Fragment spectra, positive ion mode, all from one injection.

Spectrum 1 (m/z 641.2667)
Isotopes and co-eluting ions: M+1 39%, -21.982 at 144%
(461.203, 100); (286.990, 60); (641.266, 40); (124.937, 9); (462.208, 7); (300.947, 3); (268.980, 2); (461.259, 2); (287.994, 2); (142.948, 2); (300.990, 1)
Unknown. tR 9.3 min. Collision energy 40.

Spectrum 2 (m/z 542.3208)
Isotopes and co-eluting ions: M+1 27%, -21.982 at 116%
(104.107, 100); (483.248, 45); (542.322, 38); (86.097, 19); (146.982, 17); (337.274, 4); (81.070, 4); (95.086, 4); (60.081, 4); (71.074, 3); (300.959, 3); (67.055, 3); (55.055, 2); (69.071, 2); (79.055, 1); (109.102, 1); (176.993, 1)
Composition C26H50NNaO7P+; not identified further. Class: Glycerophospholipids. tR 9.3 min. Collision energy 40.

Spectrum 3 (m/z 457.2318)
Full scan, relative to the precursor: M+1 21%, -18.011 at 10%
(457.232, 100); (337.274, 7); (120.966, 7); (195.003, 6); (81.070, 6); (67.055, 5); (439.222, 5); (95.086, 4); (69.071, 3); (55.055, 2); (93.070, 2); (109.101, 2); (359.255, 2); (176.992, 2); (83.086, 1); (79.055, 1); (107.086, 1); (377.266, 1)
Lipid LPA 18:2 (C21H39O7P, [M+Na]+); chains and positions are not fixed. tR 8.9 min. Collision energy 40.

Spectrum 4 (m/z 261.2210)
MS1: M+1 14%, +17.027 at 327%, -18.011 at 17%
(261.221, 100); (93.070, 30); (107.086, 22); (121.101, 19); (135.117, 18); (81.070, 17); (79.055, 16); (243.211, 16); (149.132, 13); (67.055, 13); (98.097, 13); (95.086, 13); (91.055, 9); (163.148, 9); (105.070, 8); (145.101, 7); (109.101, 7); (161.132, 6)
Composition C18H29O+; not identified further. tR 8.9 min. Collision energy 40.

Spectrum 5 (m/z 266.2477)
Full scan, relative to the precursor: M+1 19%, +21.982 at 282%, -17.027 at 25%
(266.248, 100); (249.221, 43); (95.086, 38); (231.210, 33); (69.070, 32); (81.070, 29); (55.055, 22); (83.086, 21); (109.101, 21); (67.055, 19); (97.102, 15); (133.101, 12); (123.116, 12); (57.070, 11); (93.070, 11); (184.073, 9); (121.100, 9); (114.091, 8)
Composition C17H32NO+; not identified further. tR 8.9 min. Collision energy 40.

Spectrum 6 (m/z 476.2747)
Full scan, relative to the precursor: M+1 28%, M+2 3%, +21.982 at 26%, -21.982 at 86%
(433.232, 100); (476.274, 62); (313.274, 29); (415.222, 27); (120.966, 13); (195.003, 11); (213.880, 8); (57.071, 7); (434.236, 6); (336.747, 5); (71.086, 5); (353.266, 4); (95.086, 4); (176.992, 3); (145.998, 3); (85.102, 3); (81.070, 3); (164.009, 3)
[M+Na]+ of LPE 16:0, C21H44NO7P; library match, given at the level the spectrum supports. tR 9.3 min. Collision energy 40.

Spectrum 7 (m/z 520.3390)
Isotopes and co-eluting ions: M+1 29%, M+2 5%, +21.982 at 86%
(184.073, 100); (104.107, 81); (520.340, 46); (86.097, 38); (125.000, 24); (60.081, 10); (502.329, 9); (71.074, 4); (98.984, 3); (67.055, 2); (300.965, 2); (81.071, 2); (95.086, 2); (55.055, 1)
LPC 18:2, C26H50NO7P, [M+H]+; lysophosphatidylcholine by its class-specific fragments. The chain is known only by its carbons and double bonds. tR 9.3 min. Collision energy 40.

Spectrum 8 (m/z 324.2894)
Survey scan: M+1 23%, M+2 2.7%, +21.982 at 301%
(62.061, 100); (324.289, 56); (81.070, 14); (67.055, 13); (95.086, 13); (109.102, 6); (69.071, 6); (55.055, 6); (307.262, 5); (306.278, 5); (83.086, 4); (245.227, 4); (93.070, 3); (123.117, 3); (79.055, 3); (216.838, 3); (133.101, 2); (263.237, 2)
Lipid NAE 18:2 (C20H37NO2, [M+H]+); chains and positions are not fixed. tR 9.2 min. Collision energy 40.

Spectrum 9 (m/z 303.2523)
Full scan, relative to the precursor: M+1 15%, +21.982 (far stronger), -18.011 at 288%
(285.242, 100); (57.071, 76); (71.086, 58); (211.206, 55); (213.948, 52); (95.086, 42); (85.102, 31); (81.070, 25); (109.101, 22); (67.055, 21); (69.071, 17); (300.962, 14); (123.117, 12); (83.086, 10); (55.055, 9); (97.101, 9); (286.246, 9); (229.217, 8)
MG 14:0, C17H34O4, [M+H]+ (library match). Branching and the place of the chain on the backbone are not determined. tR 8.9 min. Collision energy 40.

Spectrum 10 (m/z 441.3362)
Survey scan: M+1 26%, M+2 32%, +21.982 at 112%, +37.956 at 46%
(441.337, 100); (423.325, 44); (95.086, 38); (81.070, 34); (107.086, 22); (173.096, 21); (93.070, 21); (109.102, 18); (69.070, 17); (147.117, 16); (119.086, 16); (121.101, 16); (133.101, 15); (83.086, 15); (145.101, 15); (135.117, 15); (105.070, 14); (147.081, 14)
Composition C29H45O3+; not identified further. Class: Steroids and steroid derivatives. tR 9.1 min. Collision energy 40.

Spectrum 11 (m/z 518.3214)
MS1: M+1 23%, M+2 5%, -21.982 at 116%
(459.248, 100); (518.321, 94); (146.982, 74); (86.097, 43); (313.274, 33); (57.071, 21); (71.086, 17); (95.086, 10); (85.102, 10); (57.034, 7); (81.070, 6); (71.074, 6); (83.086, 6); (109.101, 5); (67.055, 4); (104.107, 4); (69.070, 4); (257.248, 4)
Composition C24H50NNaO7P+; not identified further. tR 9.3 min. Collision energy 40.

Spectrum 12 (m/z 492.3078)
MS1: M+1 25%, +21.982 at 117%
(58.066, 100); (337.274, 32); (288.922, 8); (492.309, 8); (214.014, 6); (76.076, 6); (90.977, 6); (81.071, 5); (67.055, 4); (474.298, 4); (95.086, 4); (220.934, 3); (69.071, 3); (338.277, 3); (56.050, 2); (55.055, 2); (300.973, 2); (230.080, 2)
Likely formula C24H46NO7P ([M+H]+, ion C24H47NO7P+). Class: Glycerophospholipids. tR 9.0 min. Collision energy 40.
Ranked candidates for C24H46NO7P [M+H]+: CCCCCC=CCC=CCCCCCCCC(=O)OCC(O)COP(=O)(O)OCCNC (in silico) (16%); CCCCCC=CCC=CCCCCCCCC(=O)OC(CO)COP(=O)(O)OCCNC (in silico) (6%); not listed (78%)

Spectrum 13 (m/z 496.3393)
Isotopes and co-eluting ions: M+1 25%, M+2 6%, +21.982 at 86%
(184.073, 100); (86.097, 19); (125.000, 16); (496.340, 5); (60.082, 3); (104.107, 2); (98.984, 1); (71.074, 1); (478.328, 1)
Level 3: LPC 16:0 | C24H50NO7P | [M+H]+. The spectrum gives chain length, not branching or attachment site. tR 9.3 min. Collision energy 40.

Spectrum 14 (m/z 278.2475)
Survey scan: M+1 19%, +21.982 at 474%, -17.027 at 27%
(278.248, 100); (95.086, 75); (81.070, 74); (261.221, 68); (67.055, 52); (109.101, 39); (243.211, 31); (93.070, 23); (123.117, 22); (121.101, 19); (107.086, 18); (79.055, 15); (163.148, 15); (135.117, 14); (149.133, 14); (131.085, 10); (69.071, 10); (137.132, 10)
Composition C18H32NO+; not identified further. tR 8.9 min. Collision energy 40.

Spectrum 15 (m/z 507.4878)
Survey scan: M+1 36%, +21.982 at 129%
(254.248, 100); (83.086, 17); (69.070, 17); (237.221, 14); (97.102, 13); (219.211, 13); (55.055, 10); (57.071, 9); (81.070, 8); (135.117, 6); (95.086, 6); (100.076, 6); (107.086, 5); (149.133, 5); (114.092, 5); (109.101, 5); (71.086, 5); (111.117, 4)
Composition C32H63N2O2+; not identified further. tR 8.9 min. Collision energy 40.

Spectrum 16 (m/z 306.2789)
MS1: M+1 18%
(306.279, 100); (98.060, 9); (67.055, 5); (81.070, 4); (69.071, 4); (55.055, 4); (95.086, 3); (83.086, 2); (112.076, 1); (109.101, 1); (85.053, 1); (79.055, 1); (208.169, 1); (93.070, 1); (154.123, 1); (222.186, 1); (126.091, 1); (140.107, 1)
Likely formula C20H35NO ([M+H]+, ion C20H36NO+). tR 9.0 min. Collision energy 40.
Ranked candidates for C20H35NO [M+H]+: 2-[(8Z,11Z)-heptadeca-8,11-dienyl]-4,5-dihydro-1,3-oxazole, CCCCCC=CCC=CCCCCCCCC1=NCCO1 (30%); not listed (70%)

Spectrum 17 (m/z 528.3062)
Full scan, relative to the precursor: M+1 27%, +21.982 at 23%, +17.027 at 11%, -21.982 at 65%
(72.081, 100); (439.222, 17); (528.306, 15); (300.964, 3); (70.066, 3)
Likely formula C25H48NO7P ([M+Na]+, ion C25H48NNaO7P+). This ion alone may not settle the call. tR 9.0 min. Collision energy 40.

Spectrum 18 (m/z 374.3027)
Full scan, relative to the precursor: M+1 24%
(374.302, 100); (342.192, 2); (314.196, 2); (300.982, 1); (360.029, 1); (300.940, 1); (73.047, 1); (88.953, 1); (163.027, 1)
No annotation. tR 9.0 min. Collision energy 40.

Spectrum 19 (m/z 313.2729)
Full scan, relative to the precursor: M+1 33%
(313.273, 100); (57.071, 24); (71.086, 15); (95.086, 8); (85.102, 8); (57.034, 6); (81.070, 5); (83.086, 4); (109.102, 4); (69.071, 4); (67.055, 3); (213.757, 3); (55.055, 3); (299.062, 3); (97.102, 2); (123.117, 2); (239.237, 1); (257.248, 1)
Composition C19H37O3+; not identified further. Class: Glycerolipids. Possibly formed in the source. tR 9.3 min. Collision energy 40.

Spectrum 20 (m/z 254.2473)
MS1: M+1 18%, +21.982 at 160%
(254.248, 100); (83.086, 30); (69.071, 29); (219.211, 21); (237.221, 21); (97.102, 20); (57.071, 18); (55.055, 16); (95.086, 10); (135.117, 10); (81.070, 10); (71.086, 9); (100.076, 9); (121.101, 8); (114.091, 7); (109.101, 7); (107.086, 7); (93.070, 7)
Composition C16H32NO+; not identified further. Class: Fatty Acyls. tR 8.9 min. Collision energy 40.

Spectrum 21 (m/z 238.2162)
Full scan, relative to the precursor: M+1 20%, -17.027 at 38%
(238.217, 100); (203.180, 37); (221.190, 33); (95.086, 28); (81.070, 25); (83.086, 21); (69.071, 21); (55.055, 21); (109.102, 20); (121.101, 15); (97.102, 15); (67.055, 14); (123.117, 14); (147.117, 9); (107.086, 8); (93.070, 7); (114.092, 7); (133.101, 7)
Composition C15H28NO+; not identified further. tR 9.2 min. Collision energy 40.

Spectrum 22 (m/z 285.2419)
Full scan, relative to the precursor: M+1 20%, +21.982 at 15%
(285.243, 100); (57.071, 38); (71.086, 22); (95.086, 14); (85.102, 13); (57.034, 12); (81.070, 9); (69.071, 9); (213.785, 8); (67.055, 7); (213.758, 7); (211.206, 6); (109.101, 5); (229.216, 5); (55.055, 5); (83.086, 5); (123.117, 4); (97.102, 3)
Ion formula probably C17H33O3+. tR 8.9 min. Collision energy 40.

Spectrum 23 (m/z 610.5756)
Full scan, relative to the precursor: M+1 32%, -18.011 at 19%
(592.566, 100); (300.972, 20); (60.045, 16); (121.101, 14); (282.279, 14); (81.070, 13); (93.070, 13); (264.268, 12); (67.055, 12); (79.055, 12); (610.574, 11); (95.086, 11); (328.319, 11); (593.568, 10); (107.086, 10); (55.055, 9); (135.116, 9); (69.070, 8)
Lipid Cer 38:1;O3 (C38H75NO4, [M+H]+); chains and positions are not fixed. tR 8.8 min. Collision energy 40.

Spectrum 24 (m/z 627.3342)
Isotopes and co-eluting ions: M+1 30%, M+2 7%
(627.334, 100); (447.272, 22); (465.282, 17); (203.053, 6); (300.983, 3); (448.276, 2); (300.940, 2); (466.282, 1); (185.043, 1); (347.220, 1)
Likely formula C30H52O12 ([M+Na]+, ion C30H52NaO12+). tR 8.8 min. Collision energy 40.
Ranked candidates for C30H52O12 [M+Na]+: CCCCCC=CCC=CCCCCCCCC(=O)OCC1(OC2OC(CO)C(O)C(O)C2O)OC(CO)C(O)C1O (17%); CCCCCC=CCC=CCCCCCCCC(=O)OCC1OC(CO)(OC2OC(CO)C(O)C(O)C2O)C(O)C1O (5%); CCCCCC=CCC=CCCCCCCCC(=O)C1(O)C(O)C(CO)OC(OC2(CO)OC(CO)C(O)C2O)C1O (4%); CCCCCC=CCC=CCCCCCCCC(=O)OCC1OC(OC2(CO)OC(CO)C(O)C2O)C(O)C(O)C1O (4%); CCCCCC=CCC=CCCCCCCCC(=O)OC1C(O)C(CO)OC1(CO)OC1OC(CO)C(O)C(O)C1O (3%); not listed (67%)

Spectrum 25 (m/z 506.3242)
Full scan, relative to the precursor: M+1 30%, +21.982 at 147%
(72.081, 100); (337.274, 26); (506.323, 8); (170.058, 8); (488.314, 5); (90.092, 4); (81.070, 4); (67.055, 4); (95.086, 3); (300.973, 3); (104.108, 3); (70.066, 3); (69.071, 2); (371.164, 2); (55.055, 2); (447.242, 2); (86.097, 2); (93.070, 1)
Likely formula C25H48NO7P ([M+H]+, ion C25H49NO7P+). tR 9.1 min. Collision energy 40.
Ranked candidates for C25H48NO7P [M+H]+: CCCCCC=CCC=CCCCCCCCC(=O)OC(CO)COP(=O)(O)OCCN(C)C (23%); CCCCCC=CCC=CCCCCCCCC(=O)OCC(O)COP(=O)(O)OCCN(C)C (in silico) (16%); not listed (61%)

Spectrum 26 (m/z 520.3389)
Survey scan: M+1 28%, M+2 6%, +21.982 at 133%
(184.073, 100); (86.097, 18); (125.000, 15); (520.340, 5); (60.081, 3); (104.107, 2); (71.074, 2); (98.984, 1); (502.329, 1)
lysophosphatidylcholine; LPC 18:2; C26H50NO7P; [M+H]+. tR 8.9 min. Collision energy 40.

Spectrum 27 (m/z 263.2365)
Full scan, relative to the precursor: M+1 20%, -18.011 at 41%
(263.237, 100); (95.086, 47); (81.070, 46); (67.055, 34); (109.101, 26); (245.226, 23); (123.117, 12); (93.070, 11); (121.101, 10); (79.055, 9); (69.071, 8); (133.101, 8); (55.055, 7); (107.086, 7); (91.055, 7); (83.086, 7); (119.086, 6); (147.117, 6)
Composition C18H31O+; not identified further. tR 9.0 min. Collision energy 40.

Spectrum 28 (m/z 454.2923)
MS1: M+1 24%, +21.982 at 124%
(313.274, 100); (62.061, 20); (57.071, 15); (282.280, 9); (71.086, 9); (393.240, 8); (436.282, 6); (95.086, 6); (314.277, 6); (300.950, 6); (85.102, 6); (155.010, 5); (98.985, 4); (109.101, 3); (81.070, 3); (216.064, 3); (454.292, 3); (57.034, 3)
lysophosphatidylethanolamine; LPE 16:0; C21H44NO7P; [M+H]+. The spectrum gives chain length, not branching or attachment site. tR 9.3 min. Collision energy 40.

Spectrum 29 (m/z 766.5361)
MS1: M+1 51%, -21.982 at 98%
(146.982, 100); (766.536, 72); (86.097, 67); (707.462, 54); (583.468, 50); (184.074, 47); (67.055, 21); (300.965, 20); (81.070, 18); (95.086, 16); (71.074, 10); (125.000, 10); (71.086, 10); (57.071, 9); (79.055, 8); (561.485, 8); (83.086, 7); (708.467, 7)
Likely formula C41H78NO8P ([M+Na]+, ion C41H78NNaO8P+). Class: Glycerophospholipids. tR 9.1 min. Collision energy 40.

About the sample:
Species: Triticum aestivum
Acquired on: Thermo Q Exactive HF-X Orbitrap
Material: grain
Strain: Zhengmai 7698
Extract: 80% methanol
Method: positive polarity, C18
This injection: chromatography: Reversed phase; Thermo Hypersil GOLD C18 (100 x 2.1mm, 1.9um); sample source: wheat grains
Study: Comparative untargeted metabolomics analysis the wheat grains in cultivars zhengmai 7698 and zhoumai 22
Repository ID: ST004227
